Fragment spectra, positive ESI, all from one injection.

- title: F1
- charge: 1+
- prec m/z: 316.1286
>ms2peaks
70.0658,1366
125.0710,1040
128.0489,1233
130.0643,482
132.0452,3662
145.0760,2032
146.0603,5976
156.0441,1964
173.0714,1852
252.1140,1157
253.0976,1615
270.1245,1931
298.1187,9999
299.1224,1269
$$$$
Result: C16H18N3O4+; most likely C16H17N3O4 as [M+H]+. No structure assigned. tR 242 s.
Peaks:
298.1187: C16H16N3O3+ (loss of H2O)
270.1245: C15H16N3O2+ (loss of CH2O2)
253.0976: C15H13N2O2+ (loss of CH5NO2)
252.1140: C15H14N3O+ (loss of CH2O2 + H2O)
173.0714: C10H9N2O+ (loss of C6H9NO3)
156.0441: C10H6NO+ (loss of C6H12N2O3)
146.0603: C9H8NO+ (loss of C7H10N2O3)
145.0760: C9H9N2+ (loss of C7H9NO4)
132.0452: C8H6NO+ (loss of C8H12N2O3)
125.0710: C6H9N2O+ (loss of C10H9NO3)
70.0658: C4H8N+
Candidates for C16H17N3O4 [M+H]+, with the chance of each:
Asperochramide D, O=C1NC(CC2(O)C(=O)Nc3ccccc32)C(=O)N2CCCC12, p=0.34
O=C1C2CC3(O)c4cccc(O)c4NC3N2C(=O)C2CCCN12 (in silico), p=0.03
not listed, p=0.63

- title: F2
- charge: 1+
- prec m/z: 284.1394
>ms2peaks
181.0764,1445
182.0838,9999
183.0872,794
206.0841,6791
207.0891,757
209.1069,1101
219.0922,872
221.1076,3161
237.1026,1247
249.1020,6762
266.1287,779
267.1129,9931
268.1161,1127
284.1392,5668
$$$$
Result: C16H18N3O2+; most likely C16H17N3O2 as [M+H]+. No structure assigned. tR 243 s.
Peaks:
284.1392: C16H18N3O2+ (precursor)
267.1129: C16H15N2O2+ (loss of NH3)
266.1287: C16H16N3O+ (loss of H2O)
249.1020: C16H13N2O+ (loss of H2O + NH3)
237.1026: C15H13N2O+ (loss of CH5NO)
221.1076: C15H13N2+ (loss of CH5NO2)
219.0922: C15H11N2+ (loss of CH7NO2)
206.0841: C14H10N2+•
182.0838: C12H10N2+•
181.0764: C12H9N2+ (loss of C4H9NO2)
Candidates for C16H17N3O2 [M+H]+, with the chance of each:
NC(=O)C(CCO)Cc1nccc2c1[nH]c1ccccc12 (in silico), p=0.16
not listed, p=0.84

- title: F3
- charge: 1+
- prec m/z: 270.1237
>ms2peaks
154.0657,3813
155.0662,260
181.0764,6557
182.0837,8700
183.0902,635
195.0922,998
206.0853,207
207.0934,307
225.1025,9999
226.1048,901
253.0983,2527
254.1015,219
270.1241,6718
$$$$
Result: Ion formula C15H16N3O2+; adduct and structure open. May be an in-source fragment of F1. tR 244 s.
Peaks:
270.1241: C15H16N3O2+ (precursor)
253.0983: C15H13N2O2+ (loss of NH3)
225.1025: C14H13N2O+ (loss of CH3NO)
195.0922: C13H11N2+ (loss of C2H5NO2)
182.0837: C12H10N2+•
181.0764: C12H9N2+ (loss of C3H7NO2)
154.0657: C11H8N+ (loss of C4H8N2O2)

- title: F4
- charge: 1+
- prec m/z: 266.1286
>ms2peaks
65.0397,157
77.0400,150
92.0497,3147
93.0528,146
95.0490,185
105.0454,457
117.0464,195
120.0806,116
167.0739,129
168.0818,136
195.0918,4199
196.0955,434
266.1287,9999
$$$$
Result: Best ion formula, uncertain: C16H16N3O+. tR 245 s.
Peaks:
266.1287: C16H16N3O+ (precursor)
195.0918: C13H11N2+ (loss of C3H5NO)
105.0454: C6H5N2+ (loss of C10H11NO)
95.0490: C6H7O+ (loss of C10H9N3)
92.0497: C6H6N+ (loss of C10H10N2O)

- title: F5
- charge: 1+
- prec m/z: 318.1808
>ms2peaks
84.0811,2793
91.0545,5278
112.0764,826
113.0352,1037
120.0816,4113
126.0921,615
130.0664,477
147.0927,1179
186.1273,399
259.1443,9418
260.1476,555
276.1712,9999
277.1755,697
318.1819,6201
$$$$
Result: C17H24N3O3+; most likely C17H23N3O3 as [M+H]+. No structure assigned. Class: Carboxylic acids and derivatives. tR 248 s.
Peaks:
318.1819: C17H24N3O3+ (precursor)
276.1712: C15H22N3O2+ (loss of C2H2O)
259.1443: C15H19N2O2+ (loss of C2H5NO)
147.0927: C9H11N2+ (loss of C8H13NO3)
130.0664: C9H8N+ (loss of C8H16N2O3)
126.0921: C7H12NO+ (loss of C10H12N2O2)
120.0816: C8H10N+ (loss of C9H14N2O3)
113.0352: C4H5N2O2+
112.0764: C6H10NO+
91.0545: C7H7+
84.0811: C5H10N+

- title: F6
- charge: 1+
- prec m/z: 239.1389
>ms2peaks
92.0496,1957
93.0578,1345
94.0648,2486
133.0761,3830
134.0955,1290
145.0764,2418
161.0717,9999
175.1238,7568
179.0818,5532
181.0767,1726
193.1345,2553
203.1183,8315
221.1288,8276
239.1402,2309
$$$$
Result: C12H19N2O3+; most likely C12H18N2O3 as [M+H]+. No structure assigned. tR 250 s.
Peaks:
239.1402: C12H19N2O3+ (precursor)
221.1288: C12H17N2O2+ (loss of H2O)
203.1183: C12H15N2O+ (loss of 2 H2O)
193.1345: C11H17N2O+ (loss of CH2O2)
179.0818: C9H11N2O2+ (loss of C3H8O)
175.1238: C11H15N2+ (loss of CH2O2 + H2O)
161.0717: C9H9N2O+ (loss of C3H10O2)
145.0764: C9H9N2+ (loss of C3H10O3)
133.0761: C8H9N2+ (loss of C4H10O3)
94.0648: C6H8N+ (loss of C6H11NO3)
93.0578: C6H7N+•
92.0496: C6H6N+ (loss of C6H13NO3)

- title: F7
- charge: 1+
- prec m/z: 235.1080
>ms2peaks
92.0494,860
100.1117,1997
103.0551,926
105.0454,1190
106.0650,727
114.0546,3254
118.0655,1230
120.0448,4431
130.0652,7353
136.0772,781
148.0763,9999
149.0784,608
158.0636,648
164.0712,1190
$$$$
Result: C12H15N2O3+; most likely C12H14N2O3 as [M+H]+. No structure assigned. tR 250 s.
Peaks:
164.0712: C9H10NO2+ (loss of C3H5NO)
148.0763: C9H10NO+ (loss of C3H5NO2)
136.0772: C8H10NO+ (loss of C4H5NO2)
130.0652: C9H8N+ (loss of C3H7NO3)
120.0448: C7H6NO+ (loss of C5H9NO2)
118.0655: C8H8N+ (loss of C4H7NO3)
114.0546: C5H8NO2+ (loss of C7H7NO)
106.0650: C7H8N+ (loss of C5H7NO3)
105.0454: C6H5N2+ (loss of C6H10O3)
103.0551: C8H7+ (loss of C4H8N2O3)
92.0494: C6H6N+ (loss of C6H9NO3)
Candidates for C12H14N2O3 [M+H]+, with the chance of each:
N-[3-(2-formamidophenyl)-3-oxopropyl]acetamide, CC(=O)NCCC(=O)c1ccccc1NC=O, p=0.24
not listed, p=0.76

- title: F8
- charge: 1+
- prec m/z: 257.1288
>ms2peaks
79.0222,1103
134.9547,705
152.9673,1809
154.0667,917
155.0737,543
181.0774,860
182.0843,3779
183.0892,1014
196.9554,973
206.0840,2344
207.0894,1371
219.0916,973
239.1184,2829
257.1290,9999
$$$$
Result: Ion formula C15H17N2O2+; adduct and structure open. tR 252 s.
Peaks:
257.1290: C15H17N2O2+ (precursor)
239.1184: C15H15N2O+ (loss of H2O)
206.0840: C14H10N2+•
182.0843: C12H10N2+•
181.0774: C12H9N2+ (loss of C3H8O2)
155.0737: C11H9N+•
154.0667: C11H8N+ (loss of C4H9NO2)

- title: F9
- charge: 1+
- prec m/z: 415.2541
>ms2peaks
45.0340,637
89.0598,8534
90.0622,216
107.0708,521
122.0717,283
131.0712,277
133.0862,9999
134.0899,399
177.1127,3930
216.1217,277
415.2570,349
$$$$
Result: Tentative: Nonaethylene glycol (C18H38O10, [M+H]+), OCCOCCOCCOCCOCCOCCOCCOCCOCCO, or a close isomer. Compound class: Organic oxygen compounds > Organooxygen compounds. tR 252 s.
Peaks:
415.2570: C18H39O10+ (precursor)
177.1127: C8H17O4+
133.0862: C6H13O3+
131.0712: C6H11O3+
107.0708: C4H11O3+
89.0598: C4H9O2+

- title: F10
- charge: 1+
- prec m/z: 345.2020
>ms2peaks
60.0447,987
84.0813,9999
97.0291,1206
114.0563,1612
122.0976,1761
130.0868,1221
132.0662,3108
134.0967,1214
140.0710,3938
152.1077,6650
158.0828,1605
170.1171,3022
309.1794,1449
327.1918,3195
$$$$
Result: C16H29N2O6+; most likely C16H28N2O6 as [M+H]+. No structure assigned. tR 253 s.
Peaks:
327.1918: C16H27N2O5+ (loss of H2O)
158.0828: C7H12NO3+ (loss of C9H17NO3)
152.1077: C9H14NO+ (loss of C7H15NO5)
140.0710: C7H10NO2+
134.0967: C9H12N+
132.0662: C5H10NO3+
130.0868: C6H12NO2+
122.0976: C8H12N+
114.0563: C5H8NO2+
97.0291: C5H5O2+
84.0813: C5H10N+
60.0447: C2H6NO+

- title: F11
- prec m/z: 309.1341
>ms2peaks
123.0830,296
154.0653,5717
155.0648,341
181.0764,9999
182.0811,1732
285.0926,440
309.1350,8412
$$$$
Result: No annotation. tR 256 s.

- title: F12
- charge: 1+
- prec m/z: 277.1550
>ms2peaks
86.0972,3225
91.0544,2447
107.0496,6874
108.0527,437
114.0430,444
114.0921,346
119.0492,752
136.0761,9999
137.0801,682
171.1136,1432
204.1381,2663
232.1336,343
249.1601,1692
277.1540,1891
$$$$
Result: Putatively Cyclo(Tyr-Leu) (C15H20N2O3, [M+H]+): c1cc(CC2NC(=O)C(CC(C)C)NC2=O)ccc1O Isomers are not excluded. tR 260 s.
Peaks:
277.1540: C15H21N2O3+ (precursor)
249.1601: C14H21N2O2+ (loss of CO)
232.1336: C14H18NO2+ (loss of CH3NO)
204.1381: C13H18NO+ (loss of C2H3NO2)
171.1136: C8H15N2O2+ (loss of C7H6O)
136.0761: C8H10NO+ (loss of C7H11NO2)
119.0492: C8H7O+ (loss of C7H14N2O2)
114.0921: C6H12NO+ (loss of C9H9NO2)
107.0496: C7H7O+ (loss of C8H14N2O2)
91.0544: C7H7+ (loss of C8H14N2O3)
86.0972: C5H12N+ (loss of C10H9NO3)

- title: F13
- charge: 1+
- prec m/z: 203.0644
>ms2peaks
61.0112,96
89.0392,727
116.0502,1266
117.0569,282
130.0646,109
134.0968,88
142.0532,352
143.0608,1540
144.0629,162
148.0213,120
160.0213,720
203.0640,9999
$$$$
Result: C11H11N2S+; most likely C11H10N2S as [M+H]+. No structure assigned. Class: Indoles and derivatives. tR 264 s.
Peaks:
203.0640: C11H11N2S+ (precursor)
160.0213: C9H6NS+ (loss of C2H5N)
148.0213: C8H6NS+ (loss of C3H5N)
143.0608: C9H7N2+ (loss of C2H4S)
142.0532: C9H6N2+•
117.0569: C8H7N+•
116.0502: C8H6N+ (loss of C3H5NS)
89.0392: C7H5+ (loss of C4H6N2S)
61.0112: C2H5S+ (loss of C9H6N2)
Candidates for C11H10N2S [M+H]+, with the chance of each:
2-(1H-indol-3-yl)-4,5-dihydro-1,3-thiazole, c1ccc2c(C3=NCCS3)c[nH]c2c1 (in silico), p=0.13
2-(1H-indol-2-yl)-4,5-dihydro-1,3-thiazole, c1ccc2[nH]c(C3=NCCS3)cc2c1, p=0.05
not listed, p=0.82

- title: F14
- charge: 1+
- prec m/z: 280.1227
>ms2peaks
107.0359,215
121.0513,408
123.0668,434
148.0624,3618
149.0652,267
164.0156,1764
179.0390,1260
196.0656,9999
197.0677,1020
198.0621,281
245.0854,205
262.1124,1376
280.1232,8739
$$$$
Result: C12H18N5OS+; most likely C12H17N5OS as [M+H]+. No structure assigned. Class: Imidazopyrimidines. tR 264 s.
Peaks:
280.1232: C12H18N5OS+ (precursor)
262.1124: C12H16N5S+ (loss of H2O)
196.0656: C7H10N5S+ (loss of C5H8O)
179.0390: C7H7N4S+ (loss of C5H11NO)
164.0156: C6H4N4S+•
148.0624: C6H6N5+ (loss of C6H12OS)
123.0668: C5H7N4+ (loss of C7H11NOS)
121.0513: C5H5N4+ (loss of C7H13NOS)

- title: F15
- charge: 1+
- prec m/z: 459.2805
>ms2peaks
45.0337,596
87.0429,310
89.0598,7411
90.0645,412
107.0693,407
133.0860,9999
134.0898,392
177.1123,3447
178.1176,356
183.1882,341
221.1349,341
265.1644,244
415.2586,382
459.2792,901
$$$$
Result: Level 3: C20H42O11 | [M+H]+ | decaethylene glycol or isomer | OCCOCCOCCOCCOCCOCCOCCOCCOCCOCCO. tR 265 s.
Peaks:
459.2792: C20H43O11+ (precursor)
265.1644: C12H25O6+ (loss of C8H18O5)
177.1123: C8H17O4+
133.0860: C6H13O3+
89.0598: C4H9O2+

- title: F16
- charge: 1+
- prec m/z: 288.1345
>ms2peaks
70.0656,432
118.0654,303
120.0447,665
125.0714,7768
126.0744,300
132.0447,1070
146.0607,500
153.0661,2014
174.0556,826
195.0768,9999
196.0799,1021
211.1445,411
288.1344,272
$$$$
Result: Ion formula C15H18N3O3+; adduct and structure open. tR 267 s.
Peaks:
288.1344: C15H18N3O3+ (precursor)
195.0768: C9H11N2O3+ (loss of C6H7N)
174.0556: C10H8NO2+ (loss of C5H10N2O)
153.0661: C7H9N2O2+ (loss of C8H9NO)
146.0607: C9H8NO+ (loss of C6H10N2O2)
132.0447: C8H6NO+ (loss of C7H12N2O2)
125.0714: C6H9N2O+ (loss of C9H9NO2)
120.0447: C7H6NO+ (loss of C8H12N2O2)
70.0656: C4H8N+

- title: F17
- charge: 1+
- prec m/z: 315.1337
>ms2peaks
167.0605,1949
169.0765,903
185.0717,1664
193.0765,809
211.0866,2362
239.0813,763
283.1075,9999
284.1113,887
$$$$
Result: C17H19N2O4+; most likely C17H18N2O4 as [M+H]+. No structure assigned. tR 271 s.
Peaks:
283.1075: C16H15N2O3+ (loss of CH4O)
239.0813: C14H11N2O2+ (loss of C3H8O2)
211.0866: C13H11N2O+ (loss of C4H8O3)
193.0765: C13H9N2+ (loss of C4H10O4)
185.0717: C11H9N2O+ (loss of C6H10O3)
169.0765: C11H9N2+ (loss of C6H10O4)
167.0605: C11H7N2+ (loss of C6H12O4)
Candidates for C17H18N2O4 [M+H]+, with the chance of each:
COC(CC(=O)c1nccc2c1[nH]c1ccccc12)C(O)CO (in silico), p=0.18
not listed, p=0.82

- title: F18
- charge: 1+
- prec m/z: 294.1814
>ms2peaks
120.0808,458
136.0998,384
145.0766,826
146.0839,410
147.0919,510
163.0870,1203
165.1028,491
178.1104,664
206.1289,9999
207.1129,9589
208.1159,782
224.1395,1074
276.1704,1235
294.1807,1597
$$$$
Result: Best ion formula, uncertain: C15H24N3O3+. tR 273 s.
Peaks:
294.1807: C15H24N3O3+ (precursor)
276.1704: C15H22N3O2+ (loss of H2O)
224.1395: C11H18N3O2+ (loss of C4H6O)
207.1129: C11H15N2O2+ (loss of C4H9NO)
206.1289: C11H16N3O+ (loss of C4H8O2)
165.1028: C9H13N2O+ (loss of C6H11NO2)
163.0870: C9H11N2O+ (loss of C6H13NO2)
147.0919: C9H11N2+ (loss of C6H13NO3)
145.0766: C9H9N2+ (loss of C6H15NO3)
120.0808: C8H10N+ (loss of C7H14N2O3)

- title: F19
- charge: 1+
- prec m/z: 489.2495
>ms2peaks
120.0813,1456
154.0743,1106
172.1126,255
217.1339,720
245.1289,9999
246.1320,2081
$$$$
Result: Ion formula C28H33N4O4+; adduct and structure open. Class: Carboxylic acids and derivatives. tR 275 s.
Peaks:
245.1289: C14H17N2O2+
217.1339: C13H17N2O+
154.0743: C7H10N2O2+•
120.0813: C8H10N+

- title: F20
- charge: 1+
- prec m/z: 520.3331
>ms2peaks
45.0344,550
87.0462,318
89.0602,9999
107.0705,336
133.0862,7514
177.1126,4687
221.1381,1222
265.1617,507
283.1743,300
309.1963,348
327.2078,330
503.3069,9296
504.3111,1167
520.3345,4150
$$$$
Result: [M+NH4]+ of C22H46O12. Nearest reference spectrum undecaethylene glycol, C(COCCOCCOCCOCCO)OCCOCCOCCOCCOCCOCCO; the fit is partial, so an isomer is as likely. Class: Organooxygen compounds. tR 277 s.
Peaks:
520.3345: C22H50NO12+ (precursor)
503.3069: C22H47O12+ (loss of NH3)
221.1381: C10H21O5+
177.1126: C8H17O4+
133.0862: C6H13O3+
89.0602: C4H9O2+

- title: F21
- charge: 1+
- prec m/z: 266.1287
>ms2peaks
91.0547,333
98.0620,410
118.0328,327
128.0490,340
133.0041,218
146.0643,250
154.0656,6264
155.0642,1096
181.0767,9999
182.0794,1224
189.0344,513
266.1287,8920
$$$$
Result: C16H16N3O+; most likely C16H15N3O as [M+H]+. No structure assigned. tR 279 s.
Peaks:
266.1287: C16H16N3O+ (precursor)
181.0767: C12H9N2+ (loss of C4H7NO)
154.0656: C11H8N+ (loss of C5H8N2O)

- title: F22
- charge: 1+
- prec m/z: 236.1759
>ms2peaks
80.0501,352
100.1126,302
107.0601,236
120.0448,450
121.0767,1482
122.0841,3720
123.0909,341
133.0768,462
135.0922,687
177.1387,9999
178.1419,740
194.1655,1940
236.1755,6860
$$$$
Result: Best ion formula, uncertain: C13H22N3O+. tR 281 s.
Peaks:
236.1755: C13H22N3O+ (precursor)
194.1655: C11H20N3+ (loss of C2H2O)
177.1387: C11H17N2+ (loss of C2H5NO)
135.0922: C8H11N2+ (loss of C5H11NO)
133.0768: C8H9N2+ (loss of C5H13NO)
122.0841: C7H10N2+•
121.0767: C7H9N2+ (loss of C6H13NO)
120.0448: C7H6NO+ (loss of C6H16N2)

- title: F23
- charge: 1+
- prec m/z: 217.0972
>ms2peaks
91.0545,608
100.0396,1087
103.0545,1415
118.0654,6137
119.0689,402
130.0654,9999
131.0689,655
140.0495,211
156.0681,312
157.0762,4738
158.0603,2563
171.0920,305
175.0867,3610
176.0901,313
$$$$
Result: Ion formula C12H13N2O2+; adduct and structure open. Class: Indoles and derivatives. tR 283 s.
Peaks:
175.0867: C10H11N2O+ (loss of C2H2O)
158.0603: C10H8NO+ (loss of C2H5NO)
157.0762: C10H9N2+ (loss of C2H4O2)
130.0654: C9H8N+ (loss of C3H5NO2)
118.0654: C8H8N+ (loss of C4H5NO2)
103.0545: C8H7+ (loss of C4H6N2O2)
100.0396: C4H6NO2+ (loss of C8H7N)
91.0545: C7H7+ (loss of C5H6N2O2)

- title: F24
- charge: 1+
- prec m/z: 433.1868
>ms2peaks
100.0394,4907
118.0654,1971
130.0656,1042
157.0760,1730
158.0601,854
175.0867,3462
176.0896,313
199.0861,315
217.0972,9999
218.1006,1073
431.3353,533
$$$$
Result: Ion formula C24H25N4O4+; adduct and structure open. tR 283 s.
Peaks:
217.0972: C12H13N2O2+
175.0867: C10H11N2O+
158.0601: C10H8NO+
157.0760: C10H9N2+
130.0656: C9H8N+
118.0654: C8H8N+
100.0394: C4H6NO2+

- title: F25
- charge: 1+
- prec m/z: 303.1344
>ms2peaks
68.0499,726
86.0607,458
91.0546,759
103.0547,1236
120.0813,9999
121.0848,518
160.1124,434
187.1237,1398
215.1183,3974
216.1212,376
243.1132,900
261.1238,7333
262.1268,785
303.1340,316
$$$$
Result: Ion formula C16H19N2O4+; adduct and structure open. Class: Carboxylic acids and derivatives. tR 287 s.
Peaks:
303.1340: C16H19N2O4+ (precursor)
261.1238: C14H17N2O3+ (loss of C2H2O)
243.1132: C14H15N2O2+ (loss of C2H4O2)
215.1183: C13H15N2O+ (loss of C3H4O3)
187.1237: C12H15N2+ (loss of C4H4O4)
160.1124: C11H14N+ (loss of C5H5NO4)
120.0813: C8H10N+ (loss of C8H9NO4)
103.0547: C8H7+
91.0546: C7H7+
86.0607: C4H8NO+
68.0499: C4H6N+

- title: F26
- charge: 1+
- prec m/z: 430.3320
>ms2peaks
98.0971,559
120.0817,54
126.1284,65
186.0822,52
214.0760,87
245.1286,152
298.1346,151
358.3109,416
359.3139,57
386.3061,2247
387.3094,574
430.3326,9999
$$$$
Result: Ion formula C27H44NO3+; adduct and structure open. tR 288 s.
Peaks:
430.3326: C27H44NO3+ (precursor)
386.3061: C25H40NO2+ (loss of C2H4O)
358.3109: C24H40NO+ (loss of C3H4O2)
98.0971: C6H12N+

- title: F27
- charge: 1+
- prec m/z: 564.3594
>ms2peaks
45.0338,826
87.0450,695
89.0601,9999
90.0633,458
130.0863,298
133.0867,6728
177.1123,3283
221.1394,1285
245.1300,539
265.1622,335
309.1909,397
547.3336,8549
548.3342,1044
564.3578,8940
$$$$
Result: Formula C24H50O13, ion [M+NH4]+. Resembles dodecaethylene glycol (OCCOCCOCCOCCOCCOCCOCCOCCOCCOCCOCCOCCO) but not peak for peak; possibly an isomer. Class: Organic oxygen compounds > Organooxygen compounds. tR 288 s.
Peaks:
564.3578: C24H54NO13+ (precursor)
547.3336: C24H51O13+ (loss of NH3)
309.1909: C14H29O7+
221.1394: C10H21O5+
177.1123: C8H17O4+
133.0867: C6H13O3+
89.0601: C4H9O2+
87.0450: C4H7O2+

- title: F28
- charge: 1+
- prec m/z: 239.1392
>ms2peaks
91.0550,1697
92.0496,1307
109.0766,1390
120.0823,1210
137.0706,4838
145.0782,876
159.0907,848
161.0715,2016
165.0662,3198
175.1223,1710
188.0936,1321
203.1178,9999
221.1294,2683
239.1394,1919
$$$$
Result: Ion formula C12H19N2O3+; adduct and structure open. tR 288 s.
Peaks:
239.1394: C12H19N2O3+ (precursor)
221.1294: C12H17N2O2+ (loss of H2O)
203.1178: C12H15N2O+ (loss of 2 H2O)
165.0662: C8H9N2O2+ (loss of C4H10O)
161.0715: C9H9N2O+ (loss of C3H10O2)
137.0706: C7H9N2O+ (loss of C5H10O2)
120.0823: C8H10N+ (loss of C4H9NO3)
109.0766: C6H9N2+ (loss of C6H10O3)
92.0496: C6H6N+ (loss of C6H13NO3)
91.0550: C7H7+ (loss of C5H12N2O3)

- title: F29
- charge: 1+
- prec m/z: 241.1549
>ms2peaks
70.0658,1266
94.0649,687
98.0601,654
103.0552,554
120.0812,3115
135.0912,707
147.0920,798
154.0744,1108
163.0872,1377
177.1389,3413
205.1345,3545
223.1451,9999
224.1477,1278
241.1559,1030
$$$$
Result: C12H21N2O3+; most likely C12H20N2O3 as [M+H]+. No structure assigned. tR 290 s.
Peaks:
241.1559: C12H21N2O3+ (precursor)
223.1451: C12H19N2O2+ (loss of H2O)
205.1345: C12H17N2O+ (loss of 2 H2O)
177.1389: C11H17N2+ (loss of CH2O2 + H2O)
163.0872: C9H11N2O+ (loss of C3H10O2)
154.0744: C7H10N2O2+•
147.0920: C9H11N2+ (loss of C3H10O3)
120.0812: C8H10N+ (loss of C4H11NO3)
103.0552: C8H7+ (loss of C4H14N2O3)
98.0601: C5H8NO+ (loss of C7H13NO2)
94.0649: C6H8N+ (loss of C6H13NO3)
70.0658: C4H8N+ (loss of C8H13NO3)

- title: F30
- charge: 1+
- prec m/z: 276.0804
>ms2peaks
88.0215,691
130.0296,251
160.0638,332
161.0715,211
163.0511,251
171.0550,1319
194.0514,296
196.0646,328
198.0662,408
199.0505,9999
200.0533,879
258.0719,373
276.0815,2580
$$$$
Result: Formula C13H13N3O2S ([M+H]+), rings plus double bonds: 9. No structure assigned. tR 290 s.
Peaks:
276.0815: C13H14N3O2S+ (precursor)
199.0505: C11H7N2O2+ (loss of C2H7NS)
198.0662: C11H8N3O+ (loss of C2H6OS)
88.0215: C3H6NS+ (loss of C10H8N2O2)

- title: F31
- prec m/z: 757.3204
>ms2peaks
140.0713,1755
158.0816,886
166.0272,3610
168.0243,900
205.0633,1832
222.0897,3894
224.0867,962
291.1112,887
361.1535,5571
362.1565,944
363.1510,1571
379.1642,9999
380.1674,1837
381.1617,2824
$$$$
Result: Unassigned. tR 296 s.

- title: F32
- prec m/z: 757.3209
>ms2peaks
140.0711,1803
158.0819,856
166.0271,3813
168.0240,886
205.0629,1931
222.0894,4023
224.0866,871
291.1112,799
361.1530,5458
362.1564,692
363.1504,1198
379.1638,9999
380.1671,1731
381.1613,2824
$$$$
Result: No annotation. tR 298 s.

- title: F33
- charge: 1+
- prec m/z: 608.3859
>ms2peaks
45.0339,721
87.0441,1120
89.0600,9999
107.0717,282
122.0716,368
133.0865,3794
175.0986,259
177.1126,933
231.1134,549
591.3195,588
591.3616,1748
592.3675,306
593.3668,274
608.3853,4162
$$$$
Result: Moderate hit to HO-PEG13-OH, OCCOCCOCCOCCOCCOCCOCCOCCOCCOCCOCCOCCOCCO; C26H54O14 as [M+NH4]+. The formula is firmer than the structure. tR 298 s.
Peaks:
608.3853: C26H58NO14+ (precursor)
177.1126: C8H17O4+
133.0865: C6H13O3+
89.0600: C4H9O2+
87.0441: C4H7O2+

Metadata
Organism: Streptomyces sp. BRA-346
Acquired on: ESI-qQTOF Impact II
Study design: Streptomyces sp. BRA-346 was cultured in A1 medium with or without chemical elicitors to induce epoxyketone peptide production. Crude ethyl acetate extracts and 50% methanol C8 fractions were compared by UPLC-MS/MS and molecular networking.
Medium: A1 medium
Treatment: ampicillin
Dose: 100 ug/ml
Study: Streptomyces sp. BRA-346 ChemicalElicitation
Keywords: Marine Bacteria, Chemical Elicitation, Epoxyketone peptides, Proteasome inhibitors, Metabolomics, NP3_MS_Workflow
